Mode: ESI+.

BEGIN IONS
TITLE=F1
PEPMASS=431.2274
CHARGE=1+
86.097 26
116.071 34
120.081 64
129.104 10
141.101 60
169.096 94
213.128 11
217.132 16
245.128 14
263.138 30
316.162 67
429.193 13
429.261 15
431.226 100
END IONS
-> C22H31N4O5+; most likely C22H30N4O5 as [M+H]+. No structure assigned. It comes off at 3.1 min.
Ranked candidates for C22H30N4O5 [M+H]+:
CC(N)C(=O)N1CCCC1C(=O)NC(Cc1ccccc1)C(=O)N1CCCC1C(=O)O (in silico) 22%
none of these 78%
Peak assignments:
86.097 C5H12N+
116.071 C5H10NO2+
120.081 C8H10N+
141.101 C7H13N2O+
169.096 C8H13N2O2+
213.128 C15H17O+
217.132 C13H17N2O+
245.128 C14H17N2O2+
263.138 C14H19N2O3+
316.162 C17H22N3O3+
431.226 precursor

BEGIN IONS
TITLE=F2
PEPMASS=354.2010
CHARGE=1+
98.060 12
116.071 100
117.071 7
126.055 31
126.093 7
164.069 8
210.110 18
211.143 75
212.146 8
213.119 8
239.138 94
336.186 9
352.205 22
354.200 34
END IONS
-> C17H28N3O5+; most likely C17H27N3O5 as [M+H]+. No structure assigned. It comes off at 3.1 min.
Ranked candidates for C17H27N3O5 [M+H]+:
CCC(C)C(NC(=O)C1CCCN1C=O)C(=O)N1CCCC1C(=O)O (in silico) 12%
CC(C)CC(NC(=O)C1CCCN1C=O)C(=O)N1CCCC1C(=O)O (in silico) 6%
none of these 82%
Peak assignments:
98.060 C5H8NO+
116.071 C5H10NO2+
126.055 C6H8NO2+
164.069 C9H10NO2+
210.110 C11H16NO3+
211.143 C11H19N2O2+
239.138 C12H19N2O3+
354.200 precursor

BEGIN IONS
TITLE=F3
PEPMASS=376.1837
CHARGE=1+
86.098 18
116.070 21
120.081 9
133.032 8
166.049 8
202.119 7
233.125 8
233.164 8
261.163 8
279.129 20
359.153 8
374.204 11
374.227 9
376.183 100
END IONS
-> C17H27N3NaO5+; most likely C17H27N3O5 as [M+Na]+. No structure assigned. Class: Carboxylic acids and derivatives. This ion alone may not settle the call. It comes off at 3.1 min.
Peak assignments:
116.070 C5H10NO2+
120.081 C8H10N+
166.049 C8H8NO3+
233.125 C11H18N2NaO2+
233.164 C14H21N2O+
279.129 C12H20N2NaO4+
376.183 precursor

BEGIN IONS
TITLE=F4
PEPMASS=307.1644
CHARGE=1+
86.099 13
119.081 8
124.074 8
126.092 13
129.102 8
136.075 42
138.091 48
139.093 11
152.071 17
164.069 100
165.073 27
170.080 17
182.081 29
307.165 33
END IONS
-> The ion is C16H23N2O4+. It comes off at 3.1 min.
Peak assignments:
119.081 C4H11N2O2+
124.074 C7H10NO+
126.092 C7H12NO+
129.102 C6H13N2O+
136.075 C8H10NO+
138.091 C8H12NO+
152.071 C8H10NO2+
164.069 C9H10NO2+
170.080 C8H12NO3+
182.081 C9H12NO3+
307.165 precursor

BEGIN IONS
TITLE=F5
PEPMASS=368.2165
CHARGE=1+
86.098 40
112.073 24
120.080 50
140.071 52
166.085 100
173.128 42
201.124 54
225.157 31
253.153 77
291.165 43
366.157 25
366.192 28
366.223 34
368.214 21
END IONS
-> C18H30N3O5+; most likely C18H29N3O5 as [M+H]+. No structure assigned. It comes off at 3.2 min.
Ranked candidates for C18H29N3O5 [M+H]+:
CCC(C)C(NC(=O)C1CCCN1C(C)=O)C(=O)N1CCCC1C(=O)O (in silico) 9%
CC(=O)N1CCCC1C(=O)NC(CC(C)C)C(=O)N1CCCC1C(=O)O (in silico) 5%
none of these 86%
Peak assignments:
120.080 C8H10N+
140.071 C7H10NO2+
166.085 C9H12NO2+
173.128 C8H17N2O2+
201.124 C9H17N2O3+
225.157 C12H21N2O2+
253.153 C13H21N2O3+
368.214 precursor

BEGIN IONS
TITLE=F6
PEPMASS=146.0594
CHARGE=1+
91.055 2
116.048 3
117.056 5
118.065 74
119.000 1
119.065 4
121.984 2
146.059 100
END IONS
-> The ion is C9H8NO+. It comes off at 3.2 min.
Peak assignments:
118.065 C8H8N+
146.059 precursor

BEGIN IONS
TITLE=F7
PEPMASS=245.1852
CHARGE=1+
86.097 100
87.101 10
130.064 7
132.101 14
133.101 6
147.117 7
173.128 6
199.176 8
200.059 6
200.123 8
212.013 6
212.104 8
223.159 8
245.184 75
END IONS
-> C12H25N2O3+; most likely C12H24N2O3 as [M+H]+. No structure assigned. It comes off at 3.2 min.
Ranked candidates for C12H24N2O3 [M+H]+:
Leucylleucine, CC(C)CC(N)C(=O)NC(CC(C)C)C(=O)O 18%
H-Leu-Ile-OH, CCC(C)C(NC(=O)C(N)CC(C)C)C(=O)O 13%
H-Ile-Leu-OH, CCC(C)C(N)C(=O)NC(CC(C)C)C(=O)O 3%
none of these 66%
Peak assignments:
86.097 C5H12N+
130.064 C9H8N+
132.101 C6H14NO2+
133.101 C10H13+
147.117 C11H15+
173.128 C8H17N2O2+
245.184 precursor

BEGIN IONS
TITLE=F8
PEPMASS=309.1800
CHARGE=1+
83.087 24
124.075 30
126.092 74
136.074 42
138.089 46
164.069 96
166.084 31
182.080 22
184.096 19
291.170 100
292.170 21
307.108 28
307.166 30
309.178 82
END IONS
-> The ion is C16H25N2O4+. It comes off at 3.3 min.
Peak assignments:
124.075 C7H10NO+
126.092 C7H12NO+
136.074 C8H10NO+
138.089 C8H12NO+
164.069 C9H10NO2+
166.084 C9H12NO2+
182.080 C9H12NO3+
184.096 C9H14NO3+
291.170 C16H23N2O3+
309.178 precursor

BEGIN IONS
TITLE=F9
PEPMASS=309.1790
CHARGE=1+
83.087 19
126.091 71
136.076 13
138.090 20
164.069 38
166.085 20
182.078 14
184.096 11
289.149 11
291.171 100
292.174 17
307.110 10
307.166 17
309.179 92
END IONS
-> The ion is C16H25N2O4+. It comes off at 3.3 min.
Peak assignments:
126.091 C7H12NO+
136.076 C8H10NO+
138.090 C8H12NO+
164.069 C9H10NO2+
166.085 C9H12NO2+
184.096 C9H14NO3+
291.171 C16H23N2O3+
309.179 precursor

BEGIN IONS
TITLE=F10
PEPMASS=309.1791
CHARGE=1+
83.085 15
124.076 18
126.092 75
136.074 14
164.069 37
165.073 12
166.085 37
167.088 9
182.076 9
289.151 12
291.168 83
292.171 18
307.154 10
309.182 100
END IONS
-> The ion is C16H25N2O4+. It comes off at 3.3 min.
Peak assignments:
83.085 C6H11+
124.076 C7H10NO+
126.092 C7H12NO+
136.074 C8H10NO+
164.069 C9H10NO2+
166.085 C9H12NO2+
291.168 C16H23N2O3+
309.182 precursor

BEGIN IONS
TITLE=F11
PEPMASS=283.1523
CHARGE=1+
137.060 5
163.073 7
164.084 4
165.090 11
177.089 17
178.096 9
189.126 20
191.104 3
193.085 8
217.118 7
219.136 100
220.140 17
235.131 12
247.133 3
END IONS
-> C15H23O5+; most likely C15H22O5 as [M+H]+. No structure assigned. It comes off at 3.4 min.
Peak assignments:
137.060 C8H9O2+
165.090 C10H13O2+
177.089 C11H13O2+
189.126 C13H17O+
193.085 C11H13O3+
219.136 C14H19O2+
235.131 C14H19O3+

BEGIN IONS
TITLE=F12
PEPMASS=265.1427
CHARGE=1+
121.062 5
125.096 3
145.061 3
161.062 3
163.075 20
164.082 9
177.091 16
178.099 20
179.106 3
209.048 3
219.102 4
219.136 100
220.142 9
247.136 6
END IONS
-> The ion is C15H21O4+. It comes off at 3.4 min.
Peak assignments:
163.075 C10H11O2+
177.091 C11H13O2+
219.102 C13H15O3+
219.136 C14H19O2+

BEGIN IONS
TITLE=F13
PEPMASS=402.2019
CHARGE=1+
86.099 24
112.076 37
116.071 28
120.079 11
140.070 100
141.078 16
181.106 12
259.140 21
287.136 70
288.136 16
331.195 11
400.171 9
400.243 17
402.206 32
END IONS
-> C21H28N3O5+; most likely C21H27N3O5 as [M+H]+. No structure assigned. Class: Polypeptides. It comes off at 3.5 min.
Ranked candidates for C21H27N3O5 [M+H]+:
CC(=O)N1CCCC1C(=O)NC(Cc1ccccc1)C(=O)N1CCCC1C(=O)O (in silico) 23%
none of these 77%
Peak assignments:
112.076 C6H10NO+
116.071 C5H10NO2+
120.079 C8H10N+
140.070 C7H10NO2+
181.106 C7H17O5+
287.136 C16H19N2O3+
288.136 C20H18NO+

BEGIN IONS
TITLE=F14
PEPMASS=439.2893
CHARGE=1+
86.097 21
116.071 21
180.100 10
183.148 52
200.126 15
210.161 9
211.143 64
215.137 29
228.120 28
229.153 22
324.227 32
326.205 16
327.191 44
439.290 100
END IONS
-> C22H39N4O5+; most likely C22H38N4O5 as [M+H]+. No structure assigned. Class: Polypeptides. It comes off at 3.6 min.
Ranked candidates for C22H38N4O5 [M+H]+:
CCC(C)C(N)C(=O)N1CCCC1C(=O)NC(CC(C)C)C(=O)N1CCCC1C(=O)O (in silico) 5%
CC(C)CC(N)C(=O)N1CCCC1C(=O)NC(CC(C)C)C(=O)N1CCCC1C(=O)O (in silico) 4%
CCC(C)C(NC(=O)C1CCCN1C(=O)C(N)CC(C)C)C(=O)N1CCCC1C(=O)O (in silico) 3%
none of these 88%
Peak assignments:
86.097 C5H12N+
116.071 C5H10NO2+
180.100 C10H14NO2+
183.148 C10H19N2O+
200.126 C10H18NO3+
211.143 C11H19N2O2+
215.137 C10H19N2O3+
229.153 C11H21N2O3+
324.227 C17H30N3O3+
326.205 C16H28N3O4+
439.290 precursor

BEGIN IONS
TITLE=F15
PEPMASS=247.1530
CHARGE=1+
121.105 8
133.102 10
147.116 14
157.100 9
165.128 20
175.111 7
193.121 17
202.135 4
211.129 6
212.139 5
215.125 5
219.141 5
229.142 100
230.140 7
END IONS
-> C12H23O5+; most likely C12H22O5 as [M+H]+. No structure assigned. It comes off at 3.6 min.
Ranked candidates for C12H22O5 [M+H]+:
3-hydroxydodecanedioic acid, O=C(O)CCCCCCCCC(O)CC(=O)O 30%
6-hydroxydodecanedioic acid, O=C(O)CCCCCC(O)CCCCC(=O)O 5%
5-hydroxydodecanedioic acid, O=C(O)CCCCCCC(O)CCCC(=O)O 5%
4-hydroxydodecanedioic acid, O=C(O)CCCCCCCC(O)CCC(=O)O (in silico) 5%
none of these 55%
Peak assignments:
147.116 C11H15+
157.100 C12H13+
165.128 C11H17O+
175.111 C12H15O+
193.121 C12H17O2+
215.125 C11H19O4+
229.142 C12H21O4+

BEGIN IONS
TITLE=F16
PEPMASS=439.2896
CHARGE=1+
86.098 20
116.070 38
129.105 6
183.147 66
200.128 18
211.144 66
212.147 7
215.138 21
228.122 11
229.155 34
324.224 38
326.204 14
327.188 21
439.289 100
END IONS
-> C22H39N4O5+; most likely C22H38N4O5 as [M+H]+. No structure assigned. It comes off at 3.6 min.
Ranked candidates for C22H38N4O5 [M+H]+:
CCC(C)C(N)C(=O)N1CCCC1C(=O)NC(CC(C)C)C(=O)N1CCCC1C(=O)O (in silico) 5%
CC(C)CC(N)C(=O)N1CCCC1C(=O)NC(CC(C)C)C(=O)N1CCCC1C(=O)O (in silico) 4%
CCC(C)C(NC(=O)C1CCCN1C(=O)C(N)CC(C)C)C(=O)N1CCCC1C(=O)O (in silico) 3%
none of these 88%
Peak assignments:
116.070 C5H10NO2+
200.128 C10H18NO3+
211.144 C11H19N2O2+
215.138 C10H19N2O3+
228.122 C11H18NO4+
229.155 C11H21N2O3+
324.224 C17H30N3O3+
326.204 C16H28N3O4+
327.188 C16H27N2O5+
439.289 precursor

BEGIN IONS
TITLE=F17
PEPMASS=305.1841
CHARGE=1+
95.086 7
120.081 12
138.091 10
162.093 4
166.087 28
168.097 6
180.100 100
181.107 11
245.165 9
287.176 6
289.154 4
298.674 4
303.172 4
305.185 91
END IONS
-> The ion is C17H25N2O3+. It comes off at 3.6 min.
Peak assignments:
95.086 C7H11+
120.081 C8H10N+
138.091 C8H12NO+
166.087 C9H12NO2+
180.100 C10H14NO2+
245.165 C15H21N2O+
287.176 C17H23N2O2+
289.154 C16H21N2O3+
305.185 precursor

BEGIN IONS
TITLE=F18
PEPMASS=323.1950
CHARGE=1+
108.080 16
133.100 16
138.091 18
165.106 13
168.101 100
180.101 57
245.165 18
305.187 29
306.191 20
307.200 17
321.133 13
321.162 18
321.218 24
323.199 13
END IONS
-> Tentative composition C17H27N2O4+. It comes off at 3.7 min.
Peak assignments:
108.080 C7H10N+
133.100 C10H13+
138.091 C8H12NO+
168.101 C9H14NO2+
180.101 C10H14NO2+
245.165 C15H21N2O+
305.187 C17H25N2O3+
323.199 precursor

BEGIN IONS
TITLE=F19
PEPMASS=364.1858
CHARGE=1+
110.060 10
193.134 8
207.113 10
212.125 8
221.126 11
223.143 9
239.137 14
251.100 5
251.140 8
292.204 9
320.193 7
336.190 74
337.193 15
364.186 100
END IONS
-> The ion is C18H26N3O5+. It comes off at 3.7 min.
Peak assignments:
110.060 C6H8NO+
193.134 C11H17N2O+
207.113 C11H15N2O2+
223.143 C12H19N2O2+
239.137 C12H19N2O3+
251.100 C12H15N2O4+
251.140 C13H19N2O3+
320.193 C17H26N3O3+
336.190 C17H26N3O4+
364.186 precursor

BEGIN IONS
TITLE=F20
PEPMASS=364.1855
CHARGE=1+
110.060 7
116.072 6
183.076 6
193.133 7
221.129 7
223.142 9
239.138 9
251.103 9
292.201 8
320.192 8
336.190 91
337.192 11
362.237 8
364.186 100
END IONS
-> The ion is C18H26N3O5+. It comes off at 3.7 min.
Peak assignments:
110.060 C6H8NO+
183.076 C8H11N2O3+
193.133 C11H17N2O+
221.129 C12H17N2O2+
223.142 C12H19N2O2+
239.138 C12H19N2O3+
251.103 C12H15N2O4+
292.201 C16H26N3O2+
336.190 C17H26N3O4+
364.186 precursor

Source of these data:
Source: Mus musculus
Instrument: maXis
Preparation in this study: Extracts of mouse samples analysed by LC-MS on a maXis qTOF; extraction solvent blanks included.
This injection: genotype: IgHEL transgenic; model: STAM
Project: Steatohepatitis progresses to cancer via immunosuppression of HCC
Keywords: HCC, NAFLD, NASH
